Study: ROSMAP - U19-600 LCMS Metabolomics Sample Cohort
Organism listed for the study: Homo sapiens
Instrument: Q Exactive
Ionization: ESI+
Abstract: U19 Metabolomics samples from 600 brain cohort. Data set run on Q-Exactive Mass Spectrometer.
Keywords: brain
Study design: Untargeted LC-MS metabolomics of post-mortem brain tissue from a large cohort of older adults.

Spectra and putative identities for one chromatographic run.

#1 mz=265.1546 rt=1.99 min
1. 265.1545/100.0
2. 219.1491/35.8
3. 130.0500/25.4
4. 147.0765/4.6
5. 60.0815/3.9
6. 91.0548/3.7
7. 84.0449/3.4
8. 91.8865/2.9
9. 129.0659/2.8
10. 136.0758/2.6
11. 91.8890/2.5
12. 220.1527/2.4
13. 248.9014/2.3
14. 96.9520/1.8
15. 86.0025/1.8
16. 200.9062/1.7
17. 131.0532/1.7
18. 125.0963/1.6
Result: C14H21N2O3+; most likely C14H20N2O3 as [M+H]+. No structure assigned.
Structure candidates for C14H20N2O3 [M+H]+, most likely first: 0.17 CC(Cc1ccccc1)NC(CCC(N)=O)C(=O)O (in silico); 0.83 something else
Peaks: m/z 60.0815 C3H10N+; m/z 84.0449 C4H6NO+; m/z 91.0548 C7H7+; m/z 125.0963 C8H13O+; m/z 129.0659 C5H9N2O2+; m/z 130.0500 C5H8NO3+; m/z 136.0758 C8H10NO+; m/z 147.0765 C5H11N2O3+; m/z 219.1491 C13H19N2O+; m/z 265.1545 C14H21N2O3+ precursor

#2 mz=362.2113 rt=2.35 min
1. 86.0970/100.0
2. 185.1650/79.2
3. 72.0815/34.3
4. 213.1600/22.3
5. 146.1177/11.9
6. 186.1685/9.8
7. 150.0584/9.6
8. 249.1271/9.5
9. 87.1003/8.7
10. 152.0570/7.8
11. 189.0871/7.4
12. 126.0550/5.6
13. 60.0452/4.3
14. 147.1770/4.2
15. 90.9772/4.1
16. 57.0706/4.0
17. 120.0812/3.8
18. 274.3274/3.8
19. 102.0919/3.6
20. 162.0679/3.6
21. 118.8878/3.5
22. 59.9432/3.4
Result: C16H32N3O4S+; most likely C16H31N3O4S as [M+H]+. No structure assigned.
Structure candidates for C16H31N3O4S [M+H]+, most likely first: 0.19 Ile-Val-Met, CCC(C)C(N)C(=O)NC(C(=O)NC(CCSC)C(=O)O)C(C)C; 0.05 Leu-Val-Met, CSCCC(NC(=O)C(NC(=O)C(N)CC(C)C)C(C)C)C(=O)O; 0.04 Val-Ile-Met, CCC(C)C(NC(=O)C(N)C(C)C)C(=O)NC(CCSC)C(=O)O; 0.72 something else
Peaks: m/z 57.0706 C4H9+; m/z 60.0452 C2H6NO+; m/z 72.0815 C4H10N+; m/z 86.0970 C5H12N+; m/z 126.0550 C6H8NO2+; m/z 146.1177 C7H16NO2+; m/z 150.0584 C5H12NO2S+; m/z 185.1650 C10H21N2O+; m/z 189.0871 C7H13N2O4+; m/z 213.1600 C11H21N2O2+; m/z 249.1271 C10H21N2O3S+

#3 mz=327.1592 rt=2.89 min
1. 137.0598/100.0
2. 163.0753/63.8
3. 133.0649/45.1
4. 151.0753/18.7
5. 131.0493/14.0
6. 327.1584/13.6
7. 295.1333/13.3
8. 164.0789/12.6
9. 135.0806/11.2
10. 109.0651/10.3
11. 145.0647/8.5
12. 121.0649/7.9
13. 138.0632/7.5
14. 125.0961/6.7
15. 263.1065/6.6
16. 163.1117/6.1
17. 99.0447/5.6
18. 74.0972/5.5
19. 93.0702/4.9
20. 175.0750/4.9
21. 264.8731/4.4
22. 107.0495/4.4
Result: Ion formula C20H23O4+; adduct and structure open.
Peaks: m/z 93.0702 C7H9+; m/z 99.0447 C5H7O2+; m/z 107.0495 C7H7O+; m/z 109.0651 C7H9O+; m/z 121.0649 C8H9O+; m/z 125.0961 C8H13O+; m/z 131.0493 C9H7O+; m/z 133.0649 C9H9O+; m/z 135.0806 C9H11O+; m/z 137.0598 C8H9O2+; m/z 145.0647 C10H9O+; m/z 151.0753 C9H11O2+; m/z 163.0753 C10H11O2+; m/z 163.1117 C11H15O+; m/z 175.0750 C11H11O2+; m/z 263.1065 C18H15O2+; m/z 295.1333 C19H19O3+; m/z 327.1584 C20H23O4+ precursor

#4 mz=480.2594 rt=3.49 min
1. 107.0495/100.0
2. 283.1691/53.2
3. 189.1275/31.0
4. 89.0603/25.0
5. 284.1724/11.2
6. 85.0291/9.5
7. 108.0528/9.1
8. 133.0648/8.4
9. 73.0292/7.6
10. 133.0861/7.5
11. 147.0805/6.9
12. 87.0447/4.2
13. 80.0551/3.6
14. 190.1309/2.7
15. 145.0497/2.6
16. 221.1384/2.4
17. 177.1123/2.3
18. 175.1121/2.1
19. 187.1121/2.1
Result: [M+NH4]+ of C25H34O8. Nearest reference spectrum 2-[1,7-bis(4-hydroxyphenyl)heptan-3-yloxy]-6-(hydroxymethyl)oxane-3,4,5-triol, OCC1OC(OC(CCCCc2ccc(O)cc2)CCc2ccc(O)cc2)C(O)C(O)C1O; the fit is partial, so an isomer is as likely.
Peaks: m/z 85.0291 C4H5O2+; m/z 107.0495 C7H7O+; m/z 133.0648 C9H9O+; m/z 145.0497 C6H9O4+; m/z 147.0805 C10H11O+; m/z 175.1121 C12H15O+; m/z 187.1121 C13H15O+; m/z 189.1275 C13H17O+; m/z 283.1691 C19H23O2+

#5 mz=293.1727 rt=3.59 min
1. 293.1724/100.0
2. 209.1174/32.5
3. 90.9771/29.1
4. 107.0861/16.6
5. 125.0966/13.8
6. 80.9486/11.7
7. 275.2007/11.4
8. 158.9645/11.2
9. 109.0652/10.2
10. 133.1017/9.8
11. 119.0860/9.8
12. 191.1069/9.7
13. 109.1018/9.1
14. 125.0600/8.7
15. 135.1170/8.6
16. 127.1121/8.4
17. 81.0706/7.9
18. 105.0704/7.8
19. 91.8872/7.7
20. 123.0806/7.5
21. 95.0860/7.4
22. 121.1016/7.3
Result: Ion formula C15H26NaO4+; adduct and structure open. This ion alone may not settle the call.
Peaks: m/z 81.0706 C6H9+; m/z 95.0860 C7H11+; m/z 105.0704 C8H9+; m/z 107.0861 C8H11+; m/z 109.0652 C7H9O+; m/z 109.1018 C8H13+; m/z 119.0860 C9H11+; m/z 121.1016 C9H13+; m/z 123.0806 C8H11O+; m/z 125.0600 C7H9O2+; m/z 125.0966 C8H13O+; m/z 127.1121 C8H15O+; m/z 133.1017 C10H13+; m/z 135.1170 C10H15+; m/z 191.1069 C12H15O2+; m/z 209.1174 C12H17O3+; m/z 293.1724 C15H26NaO4+ precursor
